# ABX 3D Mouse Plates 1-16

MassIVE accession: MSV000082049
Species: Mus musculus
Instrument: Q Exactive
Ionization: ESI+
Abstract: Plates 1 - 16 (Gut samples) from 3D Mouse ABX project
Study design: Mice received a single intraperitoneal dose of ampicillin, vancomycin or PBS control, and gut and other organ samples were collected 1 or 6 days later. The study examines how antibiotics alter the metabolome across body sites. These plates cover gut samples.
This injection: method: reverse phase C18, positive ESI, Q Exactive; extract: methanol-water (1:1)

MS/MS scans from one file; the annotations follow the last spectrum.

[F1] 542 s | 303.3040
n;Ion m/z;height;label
1;55.055;4;C4H7+
2;57.070;3;C4H9+
3;64.022;3;
4;65.998;4;
5;67.055;20;C5H7+
6;69.070;16;C5H9+
7;71.086;7;C5H11+
8;74.886;5;
9;79.054;16;C6H7+
10;81.070;42;C6H9+
11;83.086;17;C6H11+
12;93.070;25;C7H9+
13;95.086;57;C7H11+
14;97.101;7;C7H13+
15;107.086;33;C8H11+
16;109.101;34;C8H13+
17;111.117;5;C8H15+
18;121.101;67;C9H13+
19;123.117;18;C9H15+
20;135.117;67;C10H15+
21;137.133;5;C10H17+
22;149.133;37;C11H17+
23;163.149;16;C12H19+
24;199.917;4;
25;269.898;7;
26;294.119;4;
27;299.097;4;
28;303.305;100;C22H39+ precursor
[F2] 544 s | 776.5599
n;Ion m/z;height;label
1;55.055;7;C4H7+
2;57.034;4;C3H5O+
3;57.070;4;
4;67.055;39;C5H7+
5;69.034;4;C4H5O+
6;69.070;13;C5H9+
7;79.055;30;C6H7+
8;81.070;35;C6H9+
9;83.086;4;
10;91.054;36;C7H7+
11;93.070;37;C7H9+
12;95.086;20;C7H11+
13;104.049;4;
14;105.070;21;C8H9+
15;107.086;17;C8H11+
16;117.070;4;C9H9+
17;119.086;24;C9H11+
18;121.101;15;C9H13+
19;123.116;3;
20;129.070;4;C10H9+
21;131.086;14;C10H11+
22;133.101;6;C10H13+
23;135.117;5;C10H15+
24;145.102;13;C11H13+
25;147.116;4;
26;159.117;4;
27;184.074;43;C5H15NO4P+
28;294.317;25;C20H40N+
29;307.298;4;
30;385.275;100;C25H37O3+
31;385.320;6;
32;386.277;15;
33;392.293;40;C20H43NO4P+
34;447.353;4;
35;486.733;3;
36;504.830;3;
[F3] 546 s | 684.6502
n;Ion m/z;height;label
1;59.050;5;C3H7O+
2;60.045;93;C2H6NO+
3;69.070;6;C5H9+
4;71.086;5;C5H11+
5;81.071;8;C6H9+
6;83.086;6;C6H11+
7;89.060;5;
8;184.074;6;
9;264.269;54;C18H34N+
10;282.280;100;C18H36NO+
11;283.285;8;
12;300.290;24;C18H38NO2+
13;529.218;6;
14;666.640;31;C42H84NO4+
[F4] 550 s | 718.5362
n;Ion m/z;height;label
1;57.070;8;C4H9+
2;59.050;12;C3H7O+
3;83.086;7;C6H11+
4;86.097;9;C5H12N+
5;108.941;7;
6;121.916;7;
7;184.074;100;C5H15NO4P+
8;187.836;8;
9;577.523;39;
10;578.510;12;
[F5] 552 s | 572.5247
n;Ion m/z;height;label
1;55.055;3;
2;57.070;5;C4H9+
3;60.045;93;C2H6NO+
4;63.023;2;
5;69.070;4;
6;70.041;3;
7;72.045;3;
8;81.070;4;C6H9+
9;82.066;3;
10;83.086;5;C6H11+
11;86.060;5;C4H8NO+
12;90.055;5;C3H8NO2+
13;95.085;3;
14;121.101;4;C9H13+
15;130.046;3;
16;205.091;3;
17;252.269;6;C17H34N+
18;264.269;46;C18H34N+
19;265.253;15;C18H33O+
20;270.280;7;C17H36NO+
21;272.259;4;C16H34NO2+
22;282.279;100;C18H36NO+
23;283.282;4;
24;300.290;21;C18H38NO2+
25;514.965;3;
26;536.506;13;C34H66NO3+
27;554.516;36;C34H68NO4+
28;555.515;5;

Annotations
F1 (303.3040): Composition C22H39+; not identified further.
Chance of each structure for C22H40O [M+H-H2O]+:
  2-ethyl-3-[(2Z,5Z)-octadeca-2,5-dienyl]oxirane, CCCCCCCCCCCCC=CCC=CCC1OC1CC, p=0.05
  CCC=CCC=CCC=CC(O)CCCCCCCCCCC (in silico), p=0.03
  2-dodecyl-3-[(2Z,5Z)-octa-2,5-dienyl]oxirane, CCC=CCC=CCC1OC1CCCCCCCCCCCC, p=0.03
  other, p=0.89
F2 (776.5599): Composition C45H79NO7P+; not identified further.
F3 (684.6502): C42H86NO5+; most likely C42H85NO5 as [M+H]+. No structure assigned. Estimated probability 0.99.
F4 (718.5362): Precursor ion composition C39H77NO8P+; no structure assigned.
F5 (572.5247): C34H70NO5+; most likely C34H69NO5 as [M+H]+. No structure assigned. Estimated probability 0.99.
